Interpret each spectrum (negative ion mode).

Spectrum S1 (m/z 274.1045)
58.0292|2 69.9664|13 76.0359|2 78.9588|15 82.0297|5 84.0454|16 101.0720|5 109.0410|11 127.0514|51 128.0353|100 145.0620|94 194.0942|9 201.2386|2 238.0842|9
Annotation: Composition C10H16N3O6-; not identified further. Class: Carboxylic acids and derivatives.
Peak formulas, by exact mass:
  238.0842 C10H12N3O4- loss of 2 H2O
  194.0942 C9H12N3O2- loss of CH4O4
  145.0620 C5H9N2O3- loss of C5H7NO3
  128.0353 C5H6NO3- loss of C5H10N2O3
  127.0514 C5H7N2O2- loss of C5H9NO4
  109.0410 C5H5N2O- loss of C5H11NO5
  101.0720 C4H9N2O- loss of C6H7NO5
  84.0454 C4H6NO- loss of C6H10N2O5
  82.0297 C4H4NO- loss of C6H12N2O5

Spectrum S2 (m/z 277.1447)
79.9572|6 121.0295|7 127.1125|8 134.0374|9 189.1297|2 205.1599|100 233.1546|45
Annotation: Likely formula C16H22O4 ([M-H]-, ion C16H21O4-).
Peak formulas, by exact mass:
  233.1546 C15H21O2- loss of CO2
  205.1599 C14H21O- loss of C2O3
  127.1125 C8H15O- loss of C8H6O3
  121.0295 C7H5O2- loss of C9H16O2
Possible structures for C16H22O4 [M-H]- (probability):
  12% CC1(C)CCCC2(C)C3C(=CCC12)C(=O)OC3OC=O
  3% Octyl hydrogen phthalate, CCCCCCCCOC(=O)c1ccccc1C(=O)O
  3% CC1=C(C(=O)C(=O)O)C(C)(C=O)CC2CC(C)(C)CC12
  82% none of these

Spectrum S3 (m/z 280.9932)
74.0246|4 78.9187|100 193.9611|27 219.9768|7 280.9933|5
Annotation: Likely formula C11H11BrN2O2 ([M-H]-, ion C11H10BrN2O2-). Class: Indoles and derivatives.
Peak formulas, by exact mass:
  280.9933 precursor
  219.9768 C10H7BrN- loss of CH3NO2
  193.9611 C8H5BrN- loss of C3H5NO2
  78.9187 Br-
Possible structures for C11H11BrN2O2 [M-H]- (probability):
  18% 5-Bromo-tryptophan, NC(Cc1c[nH]c2ccc(Br)cc12)C(=O)O
  18% 2-amino-3-(6-bromo-1H-indol-3-yl)propanoic acid, NC(Cc1c[nH]c2cc(Br)ccc12)C(=O)O
  64% none of these

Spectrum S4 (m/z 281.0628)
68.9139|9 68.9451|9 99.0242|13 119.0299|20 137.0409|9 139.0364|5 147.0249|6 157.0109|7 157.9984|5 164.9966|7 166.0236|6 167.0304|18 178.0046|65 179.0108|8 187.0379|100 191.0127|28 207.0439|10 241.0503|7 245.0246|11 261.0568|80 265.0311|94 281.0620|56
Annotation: Unknown.

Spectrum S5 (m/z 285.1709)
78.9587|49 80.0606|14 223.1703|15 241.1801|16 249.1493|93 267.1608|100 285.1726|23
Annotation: Likely formula C15H26O5 ([M-H]-, ion C15H25O5-). Class: Fatty Acyls.
Peak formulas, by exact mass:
  285.1726 precursor
  267.1608 C15H23O4- loss of H2O
  249.1493 C15H21O3- loss of 2 H2O
  241.1801 C14H25O3- loss of CO2
  223.1703 C14H23O2- loss of CH2O3
Possible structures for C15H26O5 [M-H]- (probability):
  44% 4-oxopentadecanedioic acid, O=C(O)CCCCCCCCCCC(=O)CCC(=O)O
  3% 6-oxopentadecanedioic acid, O=C(O)CCCCCCCCC(=O)CCCCC(=O)O
  3% 7-oxopentadecanedioic acid, O=C(O)CCCCCCCC(=O)CCCCCC(=O)O
  50% none of these

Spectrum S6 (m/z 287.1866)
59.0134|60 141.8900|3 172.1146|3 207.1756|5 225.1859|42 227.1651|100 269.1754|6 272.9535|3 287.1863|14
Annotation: Composition C15H27O5-; not identified further.
Peak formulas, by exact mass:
  287.1863 precursor
  269.1754 C15H25O4- loss of H2O
  227.1651 C13H23O3- loss of C2H4O2
  225.1859 C14H25O2- loss of CH2O3
  207.1756 C14H23O- loss of CH4O4
  59.0134 C2H3O2-

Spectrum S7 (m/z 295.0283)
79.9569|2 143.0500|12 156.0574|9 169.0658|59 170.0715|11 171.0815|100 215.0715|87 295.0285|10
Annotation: Composition C13H11O6S-; not identified further. Class: Naphthalenes.
Peak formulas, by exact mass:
  295.0285 precursor
  215.0715 C13H11O3- loss of SO3
  171.0815 C12H11O- loss of CO5S
  169.0658 C12H9O- loss of CH2O5S
  143.0500 C10H7O- loss of C3H4O5S

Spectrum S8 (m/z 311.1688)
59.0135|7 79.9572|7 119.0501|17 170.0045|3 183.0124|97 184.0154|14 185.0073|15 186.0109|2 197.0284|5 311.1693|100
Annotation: Likely formula C17H28O3S ([M-H]-, ion C17H27O3S-).
Peak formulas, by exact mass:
  311.1693 precursor
  197.0284 C9H9O3S- loss of C8H18
  183.0124 C8H7O3S- loss of C9H20
  119.0501 C8H7O- loss of C9H20O2S
  59.0135 C2H3O2-
Possible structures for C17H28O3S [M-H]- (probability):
  5% 4-undecan-3-ylbenzenesulfonic acid, CCCCCCCCC(CC)c1ccc(S(=O)(=O)O)cc1
  5% 4-undecan-6-ylbenzenesulfonic acid, CCCCCC(CCCCC)c1ccc(S(=O)(=O)O)cc1
  4% C11-LAS, CCCCCCC(CCCC)c1ccc(S(=O)(=O)O)cc1
  3% 4-undecan-4-ylbenzenesulfonic acid, CCCCCCCC(CCC)c1ccc(S(=O)(=O)O)cc1 (in silico)
  83% none of these

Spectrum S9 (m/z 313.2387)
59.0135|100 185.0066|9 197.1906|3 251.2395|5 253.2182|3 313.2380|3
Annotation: Likely formula C18H34O4 ([M-H]-, ion C18H33O4-).
Peak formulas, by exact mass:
  313.2380 precursor
  59.0135 C2H3O2-
Possible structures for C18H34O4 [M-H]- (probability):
  10% Penicitide A, CC(O)CCC(C)CC(C)CCCCC1CC(O)CC(=O)O1
  90% none of these

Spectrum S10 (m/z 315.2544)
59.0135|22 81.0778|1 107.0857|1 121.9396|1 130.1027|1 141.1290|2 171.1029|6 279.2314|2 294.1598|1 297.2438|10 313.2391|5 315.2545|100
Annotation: Likely formula C18H36O4 ([M-H]-, ion C18H35O4-).
Peak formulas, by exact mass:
  315.2545 precursor
  297.2438 C18H33O3- loss of H2O
  171.1029 C9H15O3- loss of C9H20O
  141.1290 C9H17O- loss of C9H18O3
  107.0857 C8H11-
  59.0135 C2H3O2-
Possible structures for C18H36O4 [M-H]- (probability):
  30% 9,10-Dihydroxystearic acid, CCCCCCCCC(O)C(O)CCCCCCCC(=O)O
  23% 3,10-dihydroxyoctadecanoic acid, CCCCCCCCC(O)CCCCCCC(O)CC(=O)O
  5% 8,10-dihydroxyoctadecanoic acid, CCCCCCCCC(O)CC(O)CCCCCCC(=O)O
  4% 3,18-dihydroxyoctadecanoate, O=C(O)CC(O)CCCCCCCCCCCCCCCO
  4% CCCCC(O)CCCCCCCCCCC(O)CC(=O)O (in silico)
  34% none of these

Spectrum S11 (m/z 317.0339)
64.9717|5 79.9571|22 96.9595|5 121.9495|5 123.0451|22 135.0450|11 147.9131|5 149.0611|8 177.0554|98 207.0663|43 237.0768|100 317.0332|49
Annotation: Likely formula C12H14O8S ([M-H]-, ion C12H13O8S-).
Peak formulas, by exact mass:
  317.0332 precursor
  237.0768 C12H13O5- loss of SO3
  207.0663 C11H11O4- loss of CH2O4S
  177.0554 C10H9O3- loss of C2H4O5S
  149.0611 C9H9O2- loss of C3H4O6S
  135.0450 C8H7O2- loss of C4H6O6S
  123.0451 C7H7O2- loss of C5H6O6S
  96.9595 HO4S-

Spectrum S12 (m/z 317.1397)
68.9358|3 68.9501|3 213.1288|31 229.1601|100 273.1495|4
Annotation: Likely formula C18H22O5 ([M-H]-, ion C18H21O5-).
Peak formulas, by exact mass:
  229.1601 C16H21O- loss of C2O4
  213.1288 C15H17O- loss of C3H4O4

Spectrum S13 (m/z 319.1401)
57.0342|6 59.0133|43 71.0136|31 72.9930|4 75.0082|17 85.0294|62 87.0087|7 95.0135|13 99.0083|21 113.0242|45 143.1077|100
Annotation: Composition C14H23O8-; not identified further. Class: Organooxygen compounds.
Peak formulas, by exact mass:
  143.1077 C8H15O2- loss of C6H8O6
  113.0242 C5H5O3-
  99.0083 C4H3O3-
  95.0135 C5H3O2-
  87.0087 C3H3O3-
  85.0294 C4H5O2-
  75.0082 C2H3O3-
  71.0136 C3H3O2-
  59.0133 C2H3O2-
  57.0342 C3H5O-

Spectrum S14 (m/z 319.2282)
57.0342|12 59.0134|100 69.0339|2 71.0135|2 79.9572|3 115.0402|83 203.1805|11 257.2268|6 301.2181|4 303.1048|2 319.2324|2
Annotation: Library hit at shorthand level: FA 20:4;O | C20H32O3 | [M-H]-. Belongs to fatty acid.
Peak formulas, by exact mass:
  301.2181 C20H29O2- loss of H2O
  257.2268 C19H29- loss of CH2O3
  203.1805 C15H23- loss of C5H8O3
  115.0402 C5H7O3-
  71.0135 C3H3O2-
  69.0339 C4H5O-
  59.0134 C2H3O2-
  57.0342 C3H5O-

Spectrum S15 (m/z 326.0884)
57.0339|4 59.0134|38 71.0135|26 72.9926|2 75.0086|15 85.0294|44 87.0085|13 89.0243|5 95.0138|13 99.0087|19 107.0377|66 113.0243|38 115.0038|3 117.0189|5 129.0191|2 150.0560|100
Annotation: C14H17NO8, seen as [M-H]-. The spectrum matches Acetaminophen glucuronide, CC(=O)Nc1ccc(OC2OC(C(=O)O)C(O)C(O)C2O)cc1 (MSI level 2). Regioisomers cannot be ruled out by MS2. Compound class: Organic oxygen compounds > Organooxygen compounds.
Peak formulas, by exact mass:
  150.0560 C8H8NO2- loss of C6H8O6
  117.0189 C4H5O4-
  113.0243 C5H5O3-
  107.0377 C6H5NO-•
  99.0087 C4H3O3-
  95.0138 C5H3O2-
  87.0085 C3H3O3-
  85.0294 C4H5O2-
  71.0135 C3H3O2-
  59.0134 C2H3O2-

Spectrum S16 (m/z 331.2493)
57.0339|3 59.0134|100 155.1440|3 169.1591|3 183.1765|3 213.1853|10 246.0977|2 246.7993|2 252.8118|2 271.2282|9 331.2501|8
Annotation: Likely formula C18H36O5 ([M-H]-, ion C18H35O5-). Class: Fatty Acyls.
Peak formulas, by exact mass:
  331.2501 precursor
  271.2282 C16H31O3- loss of C2H4O2
  213.1853 C13H25O2- loss of C5H10O3
  59.0134 C2H3O2-
Possible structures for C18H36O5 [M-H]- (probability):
  13% CCCCCCCCCC(O)CCC(O)CCC(O)CC(=O)O (in silico)
  87% none of these

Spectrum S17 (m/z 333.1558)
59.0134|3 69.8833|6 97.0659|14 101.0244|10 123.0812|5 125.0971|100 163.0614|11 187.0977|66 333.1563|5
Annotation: Composition C15H25O8-; not identified further.
Peak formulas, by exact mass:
  333.1563 precursor
  187.0977 C9H15O4- loss of C6H10O4
  163.0614 C6H11O5- loss of C9H14O3
  125.0971 C8H13O-
  123.0812 C8H11O-
  101.0244 C4H5O3-
  97.0659 C6H9O-

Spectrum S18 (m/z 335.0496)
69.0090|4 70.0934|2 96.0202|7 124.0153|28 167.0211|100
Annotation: Composition C10H7N8O6-; not identified further.
Peak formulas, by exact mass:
  167.0211 C5H3N4O3- loss of C5H4N4O3
  124.0153 C4H2N3O2-
  96.0202 C3H2N3O-
  69.0090 C2HN2O-

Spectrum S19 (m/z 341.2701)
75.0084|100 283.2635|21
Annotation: Likely formula C20H38O4 ([M-H]-, ion C20H37O4-).
Peak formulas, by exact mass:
  283.2635 C18H35O2- loss of C2H2O2
  75.0084 C2H3O3-
Possible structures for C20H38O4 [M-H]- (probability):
  9% FAHFA 18:0/2:0, CCCCCCCCCCCCCCCCCC(=O)OCC(=O)O
  4% (2-hydroxyacetyl) octadecanoate, CCCCCCCCCCCCCCCCCC(=O)OC(=O)CO
  87% none of these

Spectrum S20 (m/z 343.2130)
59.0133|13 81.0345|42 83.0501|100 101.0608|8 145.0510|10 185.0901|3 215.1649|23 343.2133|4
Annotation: Likely formula C18H32O6 ([M-H]-, ion C18H31O6-).
Peak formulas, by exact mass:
  343.2133 precursor
  215.1649 C12H23O3- loss of C6H8O3
  145.0510 C6H9O4- loss of C12H22O2
  101.0608 C5H9O2-
  83.0501 C5H7O-
  81.0345 C5H5O-
  59.0133 C2H3O2-
Possible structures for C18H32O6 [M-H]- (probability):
  16% O=C(O)CCCCCCCCCCCOC(=O)CCCCC(=O)O (in silico)
  84% none of these

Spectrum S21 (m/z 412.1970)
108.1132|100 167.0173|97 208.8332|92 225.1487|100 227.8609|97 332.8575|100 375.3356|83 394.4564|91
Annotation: Not annotated.

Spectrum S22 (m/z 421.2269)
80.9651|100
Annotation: Likely formula C20H38O7S ([M-H]-, ion C20H37O7S-). Class: Fatty Acyls.
Peak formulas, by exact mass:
  80.9651 HO3S-
Possible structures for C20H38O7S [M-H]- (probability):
  48% Docusate, CCCCC(CC)COC(=O)CC(C(=O)OCC(CC)CCCC)S(=O)(=O)O
  7% 1,4-dioctoxy-1,4-dioxobutane-2-sulfonic acid, CCCCCCCCOC(=O)CC(C(=O)OCCCCCCCC)S(=O)(=O)O
  45% none of these

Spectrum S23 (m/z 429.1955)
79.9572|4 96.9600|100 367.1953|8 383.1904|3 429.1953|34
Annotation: Likely formula C21H34O7S ([M-H]-, ion C21H33O7S-).
Peak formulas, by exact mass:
  429.1953 precursor
  367.1953 C20H31O4S- loss of CH2O3
  96.9600 HO4S-
Possible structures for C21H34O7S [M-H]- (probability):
  40% ptilosteroid C, C=CC1CC(O)C2C3CCC4C(O)C(O)C(OS(=O)(=O)O)CC4(C)C3CCC12C
  28% Ptilosteroid B, C=CC1C(O)CC2C3CCC4C(O)C(O)C(OS(=O)(=O)O)CC4(C)C3CCC12C
  6% CC12CCC(OS(=O)(=O)O)CC1CCC1C2CCC2(C)C1CCC2(O)C(=O)CO
  26% none of these

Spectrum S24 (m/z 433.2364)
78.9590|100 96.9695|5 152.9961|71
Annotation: Likely formula C21H39O7P ([M-H]-, ion C21H38O7P-).
Peak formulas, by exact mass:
  152.9961 C3H6O5P-
  96.9695 H2O4P-
  78.9590 O3P-

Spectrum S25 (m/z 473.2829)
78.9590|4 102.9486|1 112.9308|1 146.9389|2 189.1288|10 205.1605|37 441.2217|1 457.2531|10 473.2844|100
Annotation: Likely formula C28H43O4P ([M-H]-, ion C28H42O4P-).
Peak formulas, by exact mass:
  473.2844 precursor
  205.1605 C14H21O-
  189.1288 C13H17O-
  78.9590 O3P-
Possible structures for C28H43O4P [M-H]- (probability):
  44% bis(2,4-ditert-butylphenyl) hydrogen phosphate, CC(C)(C)c1ccc(OP(=O)(O)Oc2ccc(C(C)(C)C)cc2C(C)(C)C)c(C(C)(C)C)c1
  11% bis(3,5-ditert-butyl-4-hydroxyphenyl)phosphinic acid, CC(C)(C)c1cc(P(=O)(O)c2cc(C(C)(C)C)c(O)c(C(C)(C)C)c2)cc(C(C)(C)C)c1O
  4% bis(3,5-ditert-butylphenyl) hydrogen phosphate, CC(C)(C)c1cc(OP(=O)(O)Oc2cc(C(C)(C)C)cc(C(C)(C)C)c2)cc(C(C)(C)C)c1
  41% none of these
